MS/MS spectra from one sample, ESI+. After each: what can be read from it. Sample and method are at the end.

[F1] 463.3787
- 81.071 (6) (C6H9+)
- 83.086 (9) (C6H11+)
- 95.086 (6) (C7H11+)
- 97.102 (6) (C7H13+)
- 109.102 (4) (C8H13+)
- 111.117 (4)
- 149.096 (7) (C10H13O+)
- 151.076 (3)
- 163.112 (7) (C11H15O+)
- 165.091 (100) (C10H13O2+)
- 175.112 (3)
- 177.091 (7) (C11H13O2+)
- 191.107 (8) (C12H15O2+)
- 203.107 (7) (C13H15O2+)
- 205.123 (16) (C13H17O2+)
- 219.138 (4)
- 231.138 (3)
- 345.279 (4)
- 427.358 (29) (C29H47O2+)
C29H51O4+; most likely C29H50O4 as [M+H]+. No structure assigned. Class: Prenol lipids. Estimated probability 0.97. Retention 10.6 min.
Structure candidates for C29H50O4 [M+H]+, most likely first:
  Cc1c(C)c2c(c(C)c1O)CCC(C)(CCCC(C)CCCC(C)(O)CCCC(C)(C)O)O2, p=0.24
  Cc1c(C)c2c(c(C)c1O)CCC(C)(CCCC(C)CC(O)CC(C)CCCC(C)(C)O)O2, p=0.09
  something else, p=0.67

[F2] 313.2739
- 81.071 (88) (C6H9+)
- 83.086 (62) (C6H11+)
- 95.086 (62) (C7H11+)
- 97.102 (71) (C7H13+)
- 107.086 (31) (C8H11+)
- 109.102 (49) (C8H13+)
- 111.117 (40) (C8H15+)
- 119.086 (14) (C9H11+)
- 121.102 (20) (C9H13+)
- 123.117 (54) (C9H15+)
- 125.133 (14) (C9H17+)
- 133.101 (29) (C10H13+)
- 137.133 (15) (C10H17+)
- 141.128 (100) (C9H17O+)
- 147.117 (21) (C11H15+)
- 161.133 (17) (C12H17+)
- 175.149 (15)
- 245.227 (48) (C18H29+)
- 253.253 (25) (C17H33O+)
- 263.237 (40) (C18H31O+)
- 281.247 (23) (C18H33O2+)
- 299.258 (77) (C18H35O3+)
The ion is C19H37O3+. Class: Fatty Acyls. Estimated probability 0.99. Retention 10.6 min.

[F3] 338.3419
- 81.071 (29) (C6H9+)
- 83.086 (47) (C6H11+)
- 85.102 (13) (C6H13+)
- 93.070 (12) (C7H9+)
- 95.086 (33) (C7H11+)
- 97.065 (15) (C6H9O+)
- 97.102 (51) (C7H13+)
- 100.076 (16) (C5H10NO+)
- 107.086 (13) (C8H11+)
- 109.102 (21) (C8H13+)
- 111.081 (13) (C7H11O+)
- 111.117 (26) (C8H15+)
- 114.092 (16) (C6H12NO+)
- 121.101 (22) (C9H13+)
- 123.117 (13) (C9H15+)
- 125.096 (12) (C8H13O+)
- 128.107 (11) (C7H14NO+)
- 135.117 (27) (C10H15+)
- 149.133 (18) (C11H17+)
- 303.305 (35) (C22H39+)
- 321.316 (40) (C22H41O+)
- 338.342 (100) (precursor)
The ion is C22H44NO+. Class: Fatty Acyls. Estimated probability 1.00. Retention 10.7 min.

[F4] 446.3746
- 165.091 (16) (C10H13O2+)
- 166.095 (4)
- 179.107 (7) (C11H15O2+)
- 203.107 (4) (C13H15O2+)
- 205.123 (46) (C13H17O2+)
- 428.365 (100) (C27H46N3O+)
- 446.380 (5) (precursor)
Best formula C27H47N3O2 as [M+H]+; not identified further. Retention 10.8 min.

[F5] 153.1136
- 83.061 (4)
- 85.077 (20) (C4H9N2+)
- 95.061 (23) (C5H7N2+)
- 109.077 (9) (C6H9N2+)
- 110.072 (47) (C5H8N3+)
- 111.080 (55)
- 111.092 (29) (C6H11N2+)
- 112.087 (100) (C5H10N3+)
- 126.103 (5) (C6H12N3+)
- 136.087 (37) (C7H10N3+)
- 153.114 (96) (precursor)
The ion is C7H13N4+. Estimated probability 1.00. Retention 10.8 min.

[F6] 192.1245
- 81.045 (6) (C4H5N2+)
- 83.061 (9) (C4H7N2+)
- 95.061 (6) (C5H7N2+)
- 108.056 (11) (C5H6N3+)
- 109.077 (25) (C6H9N2+)
- 110.072 (40) (C5H8N3+)
- 111.080 (23)
- 112.087 (20) (C5H10N3+)
- 122.072 (8) (C6H8N3+)
- 124.087 (15) (C6H10N3+)
- 134.071 (17) (C7H8N3+)
- 136.087 (7) (C7H10N3+)
- 138.103 (9) (C7H12N3+)
- 148.087 (6) (C8H10N3+)
- 149.082 (24) (C7H9N4+)
- 150.090 (7) (C7H10N4+•)
- 150.103 (24) (C8H12N3+)
- 151.098 (52) (C7H11N4+)
- 152.106 (16) (C7H12N4+•)
- 165.113 (9) (C8H13N4+)
- 175.098 (31) (C9H11N4+)
- 192.125 (100) (precursor)
The ion is C9H14N5+. Estimated probability 1.00. Retention 10.8 min.

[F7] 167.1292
- 83.061 (3)
- 85.077 (4)
- 109.076 (14) (C6H9N2+)
- 110.084 (3)
- 111.092 (5) (C6H11N2+)
- 112.087 (4)
- 124.087 (7) (C6H10N3+)
- 125.082 (100) (C5H9N4+)
- 126.103 (7) (C6H12N3+)
- 150.103 (19) (C8H12N3+)
- 167.129 (24) (precursor)
C8H15N4+; most likely C8H14N4 as [M+H]+. No structure assigned. Estimated probability 0.89. Retention 10.8 min.

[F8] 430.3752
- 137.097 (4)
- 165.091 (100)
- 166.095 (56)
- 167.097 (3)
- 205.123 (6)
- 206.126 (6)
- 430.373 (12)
Unassigned. Retention 10.9 min.

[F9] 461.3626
- 81.071 (91) (C6H9+)
- 83.086 (98) (C6H11+)
- 95.086 (100) (C7H11+)
- 97.102 (66) (C7H13+)
- 109.102 (78) (C8H13+)
- 111.117 (57) (C8H15+)
- 121.101 (28) (C9H13+)
- 123.117 (51) (C9H15+)
- 137.060 (59) (C8H9O2+)
- 137.132 (31) (C10H17+)
- 139.076 (61) (C8H11O2+)
- 151.075 (40) (C9H11O2+)
- 165.091 (92) (C10H13O2+)
- 167.071 (60) (C9H11O3+)
- 177.091 (36) (C11H13O2+)
- 193.122 (25) (C12H17O2+)
- 205.123 (33) (C13H17O2+)
- 263.274 (24) (C19H35+)
- 397.347 (29) (C28H45O+)
- 415.357 (30) (C28H47O2+)
- 425.342 (37) (C29H45O2+)
- 443.348 (39)
The ion is C29H49O4+. Estimated probability 0.99. Retention 10.9 min.

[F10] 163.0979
- 81.045 (26) (C4H5N2+)
- 82.053 (17)
- 83.061 (3)
- 95.061 (14) (C5H7N2+)
- 97.077 (11) (C5H9N2+)
- 105.045 (2)
- 110.072 (3)
- 120.056 (4) (C6H6N3+)
- 121.076 (6) (C7H9N2+)
- 122.072 (79) (C6H8N3+)
- 123.079 (21) (C6H9N3+•)
- 136.087 (39) (C7H10N3+)
- 140.082 (6)
- 146.071 (5) (C8H8N3+)
- 163.098 (100) (precursor)
The ion is C8H11N4+. Estimated probability 1.00. Retention 10.9 min.

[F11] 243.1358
- 81.046 (4)
- 93.045 (4)
- 95.061 (4)
- 120.056 (8) (C6H6N3+)
- 122.072 (5) (C6H8N3+)
- 134.071 (6) (C7H8N3+)
- 160.088 (4)
- 161.082 (87) (C8H9N4+)
- 162.090 (3)
- 163.098 (3)
- 175.098 (6) (C9H11N4+)
- 179.093 (22)
- 201.113 (7) (C11H13N4+)
- 202.109 (100) (C10H12N5+)
- 203.118 (4)
- 216.125 (4) (C11H14N5+)
- 220.120 (48)
- 226.109 (3)
- 243.136 (39) (precursor)
The ion is C12H15N6+. Another ion of the same compound would help confirm this. Estimated probability 0.97. Retention 11.0 min.

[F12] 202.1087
- 79.030 (6) (C4H3N2+)
- 93.045 (8) (C5H5N2+)
- 95.061 (3)
- 120.056 (23) (C6H6N3+)
- 121.064 (7)
- 134.071 (10) (C7H8N3+)
- 136.087 (3)
- 160.087 (3)
- 161.082 (100) (C8H9N4+)
- 162.090 (10) (C8H10N4+•)
- 175.098 (10) (C9H11N4+)
- 179.093 (13)
- 202.109 (52) (precursor)
The ion is C10H12N5+. Estimated probability 0.99. Retention 11.0 min.

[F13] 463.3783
- 81.071 (13) (C6H9+)
- 83.086 (16) (C6H11+)
- 85.102 (15) (C6H13+)
- 95.086 (18) (C7H11+)
- 97.102 (15) (C7H13+)
- 109.065 (14) (C7H9O+)
- 109.102 (11) (C8H13+)
- 111.117 (10) (C8H15+)
- 123.081 (11) (C8H11O+)
- 125.060 (15) (C7H9O2+)
- 127.076 (61) (C7H11O2+)
- 139.076 (100) (C8H11O2+)
- 151.076 (11) (C9H11O2+)
- 165.091 (10) (C10H13O2+)
- 177.091 (21) (C11H13O2+)
- 301.289 (11) (C22H37+)
- 319.301 (18) (C22H39O+)
- 347.330 (25) (C24H43O+)
- 417.372 (29) (C28H49O2+)
- 427.358 (9) (C29H47O2+)
- 445.368 (85) (C29H49O3+)
- 463.379 (74) (precursor)
The ion is C29H51O4+. Estimated probability 0.99. Retention 11.0 min.

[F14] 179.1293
- 81.045 (7) (C4H5N2+)
- 83.061 (6) (C4H7N2+)
- 95.061 (31) (C5H7N2+)
- 96.056 (6) (C4H6N3+)
- 97.077 (15) (C5H9N2+)
- 109.076 (7) (C6H9N2+)
- 110.072 (9) (C5H8N3+)
- 111.092 (11) (C6H11N2+)
- 120.056 (6) (C6H6N3+)
- 121.076 (11) (C7H9N2+)
- 122.071 (5) (C6H8N3+)
- 124.087 (6) (C6H10N3+)
- 136.087 (19) (C7H10N3+)
- 137.082 (100) (C6H9N4+)
- 137.106 (6)
- 138.067 (7)
- 138.103 (28) (C7H12N3+)
- 139.111 (6)
- 152.118 (6) (C8H14N3+)
- 161.082 (5)
- 162.103 (24) (C9H12N3+)
- 179.129 (64) (precursor)
The ion is C9H15N4+. Estimated probability 0.99. Retention 11.0 min.

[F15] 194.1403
- 83.061 (23) (C4H7N2+)
- 85.077 (18) (C4H9N2+)
- 95.061 (17) (C5H7N2+)
- 97.077 (13) (C5H9N2+)
- 98.072 (8) (C4H8N3+)
- 109.077 (20) (C6H9N2+)
- 110.072 (37) (C5H8N3+)
- 111.092 (43) (C6H11N2+)
- 112.087 (56) (C5H10N3+)
- 114.103 (11) (C5H12N3+)
- 125.082 (8) (C5H9N4+)
- 126.103 (11) (C6H12N3+)
- 136.087 (96) (C7H10N3+)
- 137.082 (8) (C6H9N4+)
- 150.103 (12) (C8H12N3+)
- 151.098 (41) (C7H11N4+)
- 152.093 (9) (C6H10N5+)
- 152.118 (15) (C8H14N3+)
- 153.114 (55) (C7H13N4+)
- 167.129 (9) (C8H15N4+)
- 177.114 (70)
- 194.140 (100) (precursor)
The ion is C9H16N5+. Estimated probability 1.00. Retention 11.1 min.

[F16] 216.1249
- 81.046 (5) (C4H5N2+)
- 93.045 (9) (C5H5N2+)
- 95.061 (8) (C5H7N2+)
- 97.077 (6) (C5H9N2+)
- 107.061 (15) (C6H7N2+)
- 109.077 (5) (C6H9N2+)
- 122.072 (6) (C6H8N3+)
- 134.072 (45) (C7H8N3+)
- 135.079 (6)
- 136.087 (7) (C7H10N3+)
- 148.087 (14) (C8H10N3+)
- 158.072 (6) (C9H8N3+)
- 162.103 (4) (C9H12N3+)
- 163.098 (8) (C8H11N4+)
- 173.083 (6) (C9H9N4+)
- 174.089 (5)
- 174.103 (4) (C10H12N3+)
- 175.098 (66) (C9H11N4+)
- 176.106 (17) (C9H12N4+•)
- 189.113 (14) (C10H13N4+)
- 199.098 (7) (C11H11N4+)
- 216.125 (100) (precursor)
The ion is C11H14N5+. Estimated probability 1.00. Retention 11.1 min.

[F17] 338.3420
- 81.071 (35) (C6H9+)
- 83.086 (60) (C6H11+)
- 85.102 (15) (C6H13+)
- 93.070 (15) (C7H9+)
- 95.086 (41) (C7H11+)
- 97.065 (16) (C6H9O+)
- 97.102 (61) (C7H13+)
- 100.076 (18) (C5H10NO+)
- 107.086 (17) (C8H11+)
- 109.102 (27) (C8H13+)
- 111.081 (16) (C7H11O+)
- 111.117 (30) (C8H15+)
- 114.092 (21) (C6H12NO+)
- 121.102 (27) (C9H13+)
- 123.117 (15) (C9H15+)
- 128.107 (14) (C7H14NO+)
- 135.117 (32) (C10H15+)
- 149.133 (24) (C11H17+)
- 163.148 (14) (C12H19+)
- 303.305 (35) (C22H39+)
- 321.315 (43) (C22H41O+)
- 338.342 (100) (precursor)
The ion is C22H44NO+. Class: Fatty Acyls. Possibly formed in the source. Estimated probability 1.00. Retention 11.1 min.

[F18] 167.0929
- 109.077 (9) (C6H9N2+)
- 124.087 (4) (C6H10N3+)
- 125.082 (100) (C5H9N4+)
- 126.103 (4)
- 150.103 (14)
- 167.093 (13) (precursor)
C7H11N4O+; most likely C7H10N4O as [M+H]+. No structure assigned. Class: Organonitrogen compounds. Estimated probability 0.94. Retention 11.1 min.
Structure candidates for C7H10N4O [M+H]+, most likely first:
  CC(=O)Nc1nc(C)nc(C)n1 (in silico), p=0.06
  CC(=O)Nc1nnc(C)c(C)n1 (in silico), p=0.05
  N-[6-(methylamino)pyrimidin-4-yl]acetamide, CNc1cc(NC(C)=O)ncn1, p=0.04
  something else, p=0.85

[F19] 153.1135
- 85.077 (15) (C4H9N2+)
- 89.003 (3)
- 95.061 (23) (C5H7N2+)
- 109.077 (7) (C6H9N2+)
- 110.072 (28) (C5H8N3+)
- 111.080 (31)
- 111.092 (24) (C6H11N2+)
- 112.087 (100) (C5H10N3+)
- 126.103 (3)
- 136.087 (38) (C7H10N3+)
- 153.114 (67) (precursor)
The ion is C7H13N4+. Estimated probability 1.00. Retention 11.2 min.

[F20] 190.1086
- 80.050 (14) (C5H6N+)
- 81.045 (5) (C4H5N2+)
- 85.040 (4)
- 95.061 (4)
- 107.061 (6) (C6H7N2+)
- 108.056 (18) (C5H6N3+)
- 110.072 (8) (C5H8N3+)
- 111.080 (4)
- 122.072 (13) (C6H8N3+)
- 124.087 (11) (C6H10N3+)
- 132.056 (3)
- 136.087 (3)
- 147.067 (4)
- 148.087 (14) (C8H10N3+)
- 149.082 (100) (C7H9N4+)
- 150.090 (15) (C7H10N4+•)
- 163.098 (12) (C8H11N4+)
- 167.007 (4)
- 173.082 (16) (C9H9N4+)
- 190.109 (54) (precursor)
The ion is C9H12N5+. Estimated probability 0.99. Retention 11.3 min.

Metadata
Sample origin: Mus musculus
MS platform: Q Exactive
Preparation in this study: Fecal samples extracted with methanol-water (4:1) with sulfadimethoxine internal standard; reverse-phase C18 LC-MS on Q Exactive, positive electrospray.
Material: feces
Health: healthy
Method: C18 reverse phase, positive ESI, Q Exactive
Extract: methanol-water (4:1)
Title: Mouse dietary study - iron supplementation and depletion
Keywords: Dietary study, iron, metals
